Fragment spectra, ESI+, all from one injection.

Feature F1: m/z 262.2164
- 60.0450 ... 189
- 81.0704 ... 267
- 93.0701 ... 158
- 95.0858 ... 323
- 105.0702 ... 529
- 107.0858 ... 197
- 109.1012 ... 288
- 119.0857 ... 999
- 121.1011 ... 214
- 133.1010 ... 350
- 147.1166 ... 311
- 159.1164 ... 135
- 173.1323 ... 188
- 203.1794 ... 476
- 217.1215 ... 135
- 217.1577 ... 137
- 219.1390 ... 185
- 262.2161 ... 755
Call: Fragments: 119.0857 C9H11+, 105.0702 C8H9+. Ion formula C17H28NO+; adduct and structure open. Confidence 0.99. tR 295 s.

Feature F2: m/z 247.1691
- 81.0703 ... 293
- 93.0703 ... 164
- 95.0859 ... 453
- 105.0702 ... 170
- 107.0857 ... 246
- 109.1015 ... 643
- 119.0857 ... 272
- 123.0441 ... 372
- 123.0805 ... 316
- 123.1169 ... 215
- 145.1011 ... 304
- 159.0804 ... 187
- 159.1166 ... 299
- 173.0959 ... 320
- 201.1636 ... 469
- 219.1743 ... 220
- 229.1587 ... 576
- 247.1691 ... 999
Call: Ion formula C16H23O2+; adduct and structure open. Confidence 1.00. tR 296 s.

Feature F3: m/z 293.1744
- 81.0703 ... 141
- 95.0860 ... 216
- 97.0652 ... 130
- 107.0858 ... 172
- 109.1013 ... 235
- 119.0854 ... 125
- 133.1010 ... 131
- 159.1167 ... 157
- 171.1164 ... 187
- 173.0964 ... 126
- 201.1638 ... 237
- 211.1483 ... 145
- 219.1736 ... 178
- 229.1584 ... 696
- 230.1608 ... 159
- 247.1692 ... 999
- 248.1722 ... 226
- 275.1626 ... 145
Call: Fragment formulas: 247.1692 C16H23O2+, 229.1584 C16H21O+, 219.1736 C15H23O+, 201.1638 C15H21+, 109.1013 C8H13+, 95.0860 C7H11+. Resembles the [M+H]+ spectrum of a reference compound (CC(C(=O)O)=C1CCC2(C)CCC(O)C(C)C2C1=O, m/z 267.1591); the precursor differs by +C2H2. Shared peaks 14, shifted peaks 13. Ion C17H25O4+, neutral C17H24O4. The formula is firmer than the structure. tR 296 s.

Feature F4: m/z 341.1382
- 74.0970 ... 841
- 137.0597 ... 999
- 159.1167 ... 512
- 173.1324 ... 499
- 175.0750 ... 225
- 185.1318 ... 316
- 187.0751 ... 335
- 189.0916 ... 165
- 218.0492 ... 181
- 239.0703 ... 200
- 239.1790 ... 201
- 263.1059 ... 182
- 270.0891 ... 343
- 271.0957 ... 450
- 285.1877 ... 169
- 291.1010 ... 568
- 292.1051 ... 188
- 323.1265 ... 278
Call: Main product ions: 291.1010 C19H15O3+, 271.0957 C16H15O4+, 187.0751 C12H11O2+, 137.0597 C8H9O2+. Ion formula C20H21O5+; adduct and structure open. Confidence 1.00. tR 297 s.
Structure candidates for C20H22O6 [M+H-H2O]+, most likely first: pinoresinol, COc1cc(C2OCC3C(c4ccc(O)c(OC)c4)OCC23)ccc1O 10%; COc1ccc(C2OCC3C(c4ccc(OC)c(O)c4)OCC23)cc1O 7%; COc1cc(C2c3cc(O)c(OC)cc3CC3C(O)OCC23)ccc1O 5%; none of these 78%

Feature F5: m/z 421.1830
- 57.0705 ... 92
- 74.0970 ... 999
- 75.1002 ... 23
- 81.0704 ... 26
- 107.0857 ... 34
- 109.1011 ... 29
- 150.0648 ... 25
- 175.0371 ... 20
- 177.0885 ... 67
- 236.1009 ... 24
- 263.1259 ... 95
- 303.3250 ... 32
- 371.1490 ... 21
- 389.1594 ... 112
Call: Unassigned. tR 297 s.

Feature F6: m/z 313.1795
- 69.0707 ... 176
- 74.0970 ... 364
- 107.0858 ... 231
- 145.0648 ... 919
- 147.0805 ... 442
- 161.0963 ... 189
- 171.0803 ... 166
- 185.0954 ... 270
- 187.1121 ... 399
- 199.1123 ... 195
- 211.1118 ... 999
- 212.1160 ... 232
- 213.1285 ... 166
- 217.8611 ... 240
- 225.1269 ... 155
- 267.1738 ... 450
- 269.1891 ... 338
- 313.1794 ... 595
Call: Main product ions: 267.1738 C19H23O+, 211.1118 C15H15O+, 187.1121 C13H15O+, 185.0954 C13H13O+, 147.0805 C10H11O+, 145.0648 C10H9O+. Ion formula C20H25O3+; adduct and structure open. Confidence 1.00. tR 297 s.

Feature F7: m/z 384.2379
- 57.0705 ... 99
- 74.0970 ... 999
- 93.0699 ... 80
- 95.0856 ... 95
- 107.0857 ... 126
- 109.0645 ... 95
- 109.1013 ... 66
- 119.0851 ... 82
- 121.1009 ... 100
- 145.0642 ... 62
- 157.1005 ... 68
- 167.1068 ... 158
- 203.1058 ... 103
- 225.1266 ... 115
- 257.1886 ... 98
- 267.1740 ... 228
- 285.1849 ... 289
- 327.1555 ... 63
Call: Fragment formulas: 285.1849 C19H25O2+, 267.1740 C19H23O+, 167.1068 C10H15O2+, 107.0857 C8H11+. Ion formula C20H34NO6+; adduct and structure open. Confidence 0.98. tR 298 s.

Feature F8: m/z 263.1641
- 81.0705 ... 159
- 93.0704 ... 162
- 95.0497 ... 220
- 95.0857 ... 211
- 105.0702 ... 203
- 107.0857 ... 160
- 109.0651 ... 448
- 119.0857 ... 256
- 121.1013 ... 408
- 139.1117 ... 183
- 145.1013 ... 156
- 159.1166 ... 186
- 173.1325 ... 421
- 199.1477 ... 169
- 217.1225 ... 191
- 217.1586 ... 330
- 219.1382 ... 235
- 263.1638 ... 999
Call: Assigned ions: 217.1586 C15H21O+, 119.0857 C9H11+, 109.0651 C7H9O+, 105.0702 C8H9+, 95.0857 C7H11+, 95.0497 C6H7O+. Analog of 7-ethenyl-1,4a,7-trimethyl-6-oxo-2,3,4,8,8a,9,10,10a-octahydrophenanthrene-1-carboxylic acid (C=CC1(C)CC2CCC3C(C)(C(=O)O)CCCC3(C)C2=CC1=O); mass difference -54.0470, -C4H6. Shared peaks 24, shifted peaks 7. Formula C16H22O3, [M+H]+. The formula is firmer than the structure. tR 298 s.

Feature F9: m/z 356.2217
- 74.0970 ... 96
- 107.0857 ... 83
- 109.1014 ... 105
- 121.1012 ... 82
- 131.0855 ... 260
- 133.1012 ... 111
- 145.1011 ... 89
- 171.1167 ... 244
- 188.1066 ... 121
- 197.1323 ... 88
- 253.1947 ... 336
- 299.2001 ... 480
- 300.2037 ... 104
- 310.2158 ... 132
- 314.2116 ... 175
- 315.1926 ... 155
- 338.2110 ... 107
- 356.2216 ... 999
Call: Fragment formulas: 338.2110 C22H28NO2+, 314.2116 C20H28NO2+, 310.2158 C21H28NO+, 299.2001 C20H27O2+, 253.1947 C19H25+, 188.1066 C12H14NO+. Ion formula probably C22H30NO3+. Confidence 0.79. tR 299 s.

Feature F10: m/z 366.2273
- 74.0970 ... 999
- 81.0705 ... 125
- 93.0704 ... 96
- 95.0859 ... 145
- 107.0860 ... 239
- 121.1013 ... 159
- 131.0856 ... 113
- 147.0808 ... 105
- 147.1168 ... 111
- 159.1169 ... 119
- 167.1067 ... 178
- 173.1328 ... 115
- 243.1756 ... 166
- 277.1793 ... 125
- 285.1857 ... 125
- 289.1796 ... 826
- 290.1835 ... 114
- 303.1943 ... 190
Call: Assigned ions: 289.1796 C18H25O3+, 167.1067 C10H15O2+, 107.0860 C8H11+. Ion formula C20H32NO5+; adduct and structure open. Confidence 0.99. tR 300 s.

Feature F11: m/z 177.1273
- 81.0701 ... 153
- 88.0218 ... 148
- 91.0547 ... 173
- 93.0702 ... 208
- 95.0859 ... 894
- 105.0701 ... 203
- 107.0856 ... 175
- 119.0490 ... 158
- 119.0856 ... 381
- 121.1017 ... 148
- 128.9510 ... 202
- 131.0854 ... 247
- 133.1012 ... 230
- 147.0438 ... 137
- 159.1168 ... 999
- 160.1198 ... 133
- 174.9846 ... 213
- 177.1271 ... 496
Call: Assigned ions: 119.0856 C9H11+, 95.0859 C7H11+, 93.0702 C7H9+. Ion formula C12H17O+; adduct and structure open. Confidence 1.00. tR 302 s.

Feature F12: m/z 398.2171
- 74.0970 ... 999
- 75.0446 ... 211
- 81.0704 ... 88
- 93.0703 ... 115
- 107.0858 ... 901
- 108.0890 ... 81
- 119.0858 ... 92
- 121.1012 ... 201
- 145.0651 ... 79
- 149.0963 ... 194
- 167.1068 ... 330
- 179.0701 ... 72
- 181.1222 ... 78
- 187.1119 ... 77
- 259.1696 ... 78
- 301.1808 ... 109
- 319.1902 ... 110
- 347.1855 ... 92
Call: Assigned ions: 167.1068 C10H15O2+, 107.0858 C8H11+. Ion formula C20H32NO7+; adduct and structure open. Confidence 0.91. tR 302 s.

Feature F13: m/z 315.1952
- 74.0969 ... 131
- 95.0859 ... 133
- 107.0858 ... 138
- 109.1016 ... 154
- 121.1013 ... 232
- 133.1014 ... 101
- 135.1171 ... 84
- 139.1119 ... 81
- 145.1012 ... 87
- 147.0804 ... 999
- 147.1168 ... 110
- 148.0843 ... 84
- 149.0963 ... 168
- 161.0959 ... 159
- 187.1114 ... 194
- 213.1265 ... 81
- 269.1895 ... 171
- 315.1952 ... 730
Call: Ion formula C20H27O3+; adduct and structure open. Class: Prenol lipids. Confidence 1.00. Co-elutes with F9, which gives this ion as a fragment: possibly formed in the source. tR 303 s.

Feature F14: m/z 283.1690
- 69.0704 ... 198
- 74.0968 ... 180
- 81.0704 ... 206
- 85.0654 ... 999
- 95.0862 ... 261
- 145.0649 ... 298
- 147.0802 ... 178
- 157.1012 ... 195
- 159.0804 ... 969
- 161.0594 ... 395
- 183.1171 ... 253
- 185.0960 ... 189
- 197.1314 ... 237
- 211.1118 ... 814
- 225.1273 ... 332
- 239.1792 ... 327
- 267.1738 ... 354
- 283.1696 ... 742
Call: Fragments: 159.0804 C11H11O+, 85.0654 C5H9O+. Ion formula C19H23O2+; adduct and structure open. Confidence 1.00. tR 303 s.

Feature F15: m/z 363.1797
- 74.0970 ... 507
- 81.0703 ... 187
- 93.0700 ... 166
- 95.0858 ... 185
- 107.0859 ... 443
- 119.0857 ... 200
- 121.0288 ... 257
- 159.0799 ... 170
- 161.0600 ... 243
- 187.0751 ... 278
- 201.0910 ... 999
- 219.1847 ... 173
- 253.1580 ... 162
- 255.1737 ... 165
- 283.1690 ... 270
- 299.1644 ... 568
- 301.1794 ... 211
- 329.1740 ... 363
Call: Peaks explained: 299.1644 C19H23O3+, 283.1690 C19H23O2+, 201.0910 C13H13O2+, 187.0751 C12H11O2+, 121.0288 C7H5O2+, 107.0859 C8H11+. Likely formula C20H26O6 ([M+H]+, ion C20H27O6+). Confidence 0.91. tR 305 s.

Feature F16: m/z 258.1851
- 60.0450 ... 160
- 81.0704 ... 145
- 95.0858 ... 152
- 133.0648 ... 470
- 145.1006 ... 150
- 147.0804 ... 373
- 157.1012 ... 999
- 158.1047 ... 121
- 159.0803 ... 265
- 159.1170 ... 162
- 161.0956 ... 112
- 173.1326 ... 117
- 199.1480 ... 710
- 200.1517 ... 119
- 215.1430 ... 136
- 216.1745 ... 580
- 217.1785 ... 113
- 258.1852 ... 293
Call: Fragments: 199.1480 C15H19+, 157.1012 C12H13+. Ion formula C17H24NO+; adduct and structure open. Confidence 0.93. tR 306 s.

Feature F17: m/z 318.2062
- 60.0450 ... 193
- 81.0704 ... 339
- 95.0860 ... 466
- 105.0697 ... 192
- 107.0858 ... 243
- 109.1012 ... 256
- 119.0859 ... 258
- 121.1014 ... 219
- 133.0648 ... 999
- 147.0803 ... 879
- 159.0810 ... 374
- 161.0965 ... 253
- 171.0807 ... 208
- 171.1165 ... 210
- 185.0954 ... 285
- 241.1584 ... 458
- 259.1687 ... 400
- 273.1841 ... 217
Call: Assigned ions: 241.1584 C17H21O+, 147.0803 C10H11O+, 133.0648 C9H9O+, 95.0860 C7H11+. Ion formula C19H28NO3+; adduct and structure open. Confidence 1.00. tR 306 s.

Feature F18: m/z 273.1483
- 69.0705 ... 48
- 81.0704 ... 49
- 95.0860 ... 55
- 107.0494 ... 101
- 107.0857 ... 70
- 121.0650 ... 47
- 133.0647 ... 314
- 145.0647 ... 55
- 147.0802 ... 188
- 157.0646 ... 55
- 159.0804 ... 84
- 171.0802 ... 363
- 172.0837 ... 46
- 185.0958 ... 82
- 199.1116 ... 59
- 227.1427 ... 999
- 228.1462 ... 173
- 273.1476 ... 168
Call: Peaks explained: 227.1427 C16H19O+, 171.0802 C12H11O+. Ion formula C17H21O3+; adduct and structure open. Confidence 1.00. tR 308 s.

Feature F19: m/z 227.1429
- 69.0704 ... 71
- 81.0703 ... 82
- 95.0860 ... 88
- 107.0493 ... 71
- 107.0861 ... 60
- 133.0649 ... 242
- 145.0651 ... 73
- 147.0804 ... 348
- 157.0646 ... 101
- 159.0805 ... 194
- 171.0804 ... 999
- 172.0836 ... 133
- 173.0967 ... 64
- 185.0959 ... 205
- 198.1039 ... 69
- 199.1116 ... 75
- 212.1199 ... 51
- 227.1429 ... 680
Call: Main product ions: 185.0959 C13H13O+, 171.0804 C12H11O+, 159.0805 C11H11O+, 157.0646 C11H9O+, 147.0804 C10H11O+, 133.0649 C9H9O+. Ion formula C16H19O+; adduct and structure open. Confidence 1.00. Possibly an in-source product of F18. tR 308 s.

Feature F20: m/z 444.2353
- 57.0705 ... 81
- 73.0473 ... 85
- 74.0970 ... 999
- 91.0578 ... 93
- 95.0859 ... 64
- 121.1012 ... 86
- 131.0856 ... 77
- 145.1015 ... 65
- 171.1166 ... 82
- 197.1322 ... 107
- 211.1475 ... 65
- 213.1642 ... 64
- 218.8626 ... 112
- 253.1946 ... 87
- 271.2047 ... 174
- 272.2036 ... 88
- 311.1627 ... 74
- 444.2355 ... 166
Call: Ion formula C23H35NNaO6+; adduct and structure open. Another ion of the same compound would help confirm this. Confidence 0.96. tR 308 s.

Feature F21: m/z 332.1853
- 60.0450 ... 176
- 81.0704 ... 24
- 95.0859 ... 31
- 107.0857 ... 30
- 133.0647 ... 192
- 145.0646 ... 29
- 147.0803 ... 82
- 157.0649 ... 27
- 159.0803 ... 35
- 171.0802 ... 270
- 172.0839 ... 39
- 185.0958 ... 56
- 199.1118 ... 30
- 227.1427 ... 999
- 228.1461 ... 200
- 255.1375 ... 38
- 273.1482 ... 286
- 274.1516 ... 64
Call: Fragments: 273.1482 C17H21O3+, 227.1427 C16H19O+. Ion formula C19H26NO4+; adduct and structure open. Confidence 0.99. tR 309 s.

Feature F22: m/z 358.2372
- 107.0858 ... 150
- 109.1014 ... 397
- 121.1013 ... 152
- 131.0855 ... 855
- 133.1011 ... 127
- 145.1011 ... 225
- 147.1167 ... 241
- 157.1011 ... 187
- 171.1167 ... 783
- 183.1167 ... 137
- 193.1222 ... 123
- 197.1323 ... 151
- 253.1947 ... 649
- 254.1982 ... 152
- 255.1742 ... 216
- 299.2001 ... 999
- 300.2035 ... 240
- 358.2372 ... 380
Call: Main product ions: 299.2001 C20H27O2+, 253.1947 C19H25+. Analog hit: a known compound | C=CC1(C)C=C2C(O)CC3C(C)(C(=O)O)CCCC3(C)C2CC1 | [M+CH3CN+H]+ | delta -2.0157 | -H2. 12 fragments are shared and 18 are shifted. Ion C22H32NO3+, neutral C20H28O3. The formula is firmer than the structure. tR 310 s.

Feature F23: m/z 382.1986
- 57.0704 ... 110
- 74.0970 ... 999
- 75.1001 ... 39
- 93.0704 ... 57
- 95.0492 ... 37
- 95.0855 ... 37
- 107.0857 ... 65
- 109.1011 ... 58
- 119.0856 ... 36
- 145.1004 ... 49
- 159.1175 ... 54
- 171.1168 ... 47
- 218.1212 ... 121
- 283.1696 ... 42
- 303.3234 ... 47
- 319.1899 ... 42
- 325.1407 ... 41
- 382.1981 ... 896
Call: Ion formula C21H29NNaO4+; adduct and structure open. Another ion of the same compound would help confirm this. Confidence 0.93. tR 312 s.

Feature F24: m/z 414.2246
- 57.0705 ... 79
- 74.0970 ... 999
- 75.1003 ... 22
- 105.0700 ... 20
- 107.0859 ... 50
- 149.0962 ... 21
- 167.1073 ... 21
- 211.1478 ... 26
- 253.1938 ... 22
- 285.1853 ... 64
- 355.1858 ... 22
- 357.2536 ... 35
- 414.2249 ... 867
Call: Ion formula C22H33NNaO5+; adduct and structure open. Another ion of the same compound would help confirm this. Confidence 0.91. tR 312 s.

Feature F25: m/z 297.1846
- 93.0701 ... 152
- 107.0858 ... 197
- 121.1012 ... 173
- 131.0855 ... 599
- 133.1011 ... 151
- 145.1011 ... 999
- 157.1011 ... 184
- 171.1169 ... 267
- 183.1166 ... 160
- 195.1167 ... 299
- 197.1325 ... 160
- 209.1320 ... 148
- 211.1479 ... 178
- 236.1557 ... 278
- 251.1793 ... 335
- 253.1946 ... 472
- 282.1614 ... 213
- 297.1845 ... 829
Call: Peaks explained: 253.1946 C19H25+, 251.1793 C19H23+. Ion formula C20H25O2+; adduct and structure open. Confidence 1.00. tR 312 s.

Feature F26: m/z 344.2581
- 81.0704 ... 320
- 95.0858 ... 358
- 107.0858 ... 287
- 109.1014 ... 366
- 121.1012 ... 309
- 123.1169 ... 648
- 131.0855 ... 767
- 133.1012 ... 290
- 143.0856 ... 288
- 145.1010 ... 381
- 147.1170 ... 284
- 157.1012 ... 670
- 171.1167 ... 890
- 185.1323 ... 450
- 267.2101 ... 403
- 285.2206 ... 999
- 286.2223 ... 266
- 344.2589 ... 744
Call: Fragment formulas: 285.2206 C20H29O+, 185.1323 C14H17+, 157.1012 C12H13+, 123.1169 C9H15+. Ion formula C22H34NO2+; adduct and structure open. Confidence 0.98. tR 314 s.

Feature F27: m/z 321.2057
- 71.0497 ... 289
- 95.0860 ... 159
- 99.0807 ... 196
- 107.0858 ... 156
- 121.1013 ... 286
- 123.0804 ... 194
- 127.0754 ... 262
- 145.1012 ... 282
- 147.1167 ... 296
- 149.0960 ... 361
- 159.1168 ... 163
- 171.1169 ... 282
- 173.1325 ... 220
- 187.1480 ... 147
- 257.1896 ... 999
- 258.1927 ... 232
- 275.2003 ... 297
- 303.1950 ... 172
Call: Fragments: 275.2003 C18H27O2+, 257.1896 C18H25O+, 149.0960 C10H13O+, 127.0754 C7H11O2+, 99.0807 C6H11O+, 71.0497 C4H7O+. Ion formula C19H29O4+; adduct and structure open. Confidence 0.99. tR 314 s.

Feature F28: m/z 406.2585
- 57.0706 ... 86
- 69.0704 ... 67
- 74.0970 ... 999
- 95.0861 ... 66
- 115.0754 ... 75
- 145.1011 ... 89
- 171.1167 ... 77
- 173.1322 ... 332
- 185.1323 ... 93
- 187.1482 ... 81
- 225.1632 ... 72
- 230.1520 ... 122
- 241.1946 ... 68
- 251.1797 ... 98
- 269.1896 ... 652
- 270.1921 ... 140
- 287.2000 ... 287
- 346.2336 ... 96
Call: Ion formula C23H36NO5+; adduct and structure open. Confidence 0.97. tR 315 s.

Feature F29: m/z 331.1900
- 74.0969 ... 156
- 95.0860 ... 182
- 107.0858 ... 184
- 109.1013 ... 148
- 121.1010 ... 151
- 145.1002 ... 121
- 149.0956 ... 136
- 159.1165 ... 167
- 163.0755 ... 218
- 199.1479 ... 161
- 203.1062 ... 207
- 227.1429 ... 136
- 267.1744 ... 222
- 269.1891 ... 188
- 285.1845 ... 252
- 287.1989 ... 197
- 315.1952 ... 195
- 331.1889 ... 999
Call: Fragments: 285.1845 C19H25O2+, 267.1744 C19H23O+, 203.1062 C13H15O2+, 163.0755 C10H11O2+. Ion formula C20H27O4+; adduct and structure open. Confidence 0.99. tR 315 s.

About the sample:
Source given for the study: environmental samples
Mass spectrometer: Q Exactive HF
Preparation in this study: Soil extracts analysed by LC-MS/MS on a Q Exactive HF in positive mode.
Setting: forest
Material: forest soil
Method: positive mode LC-MS/MS, Q Exactive HF
Study: Tuebingen Forest Soil Meta-Metabolome
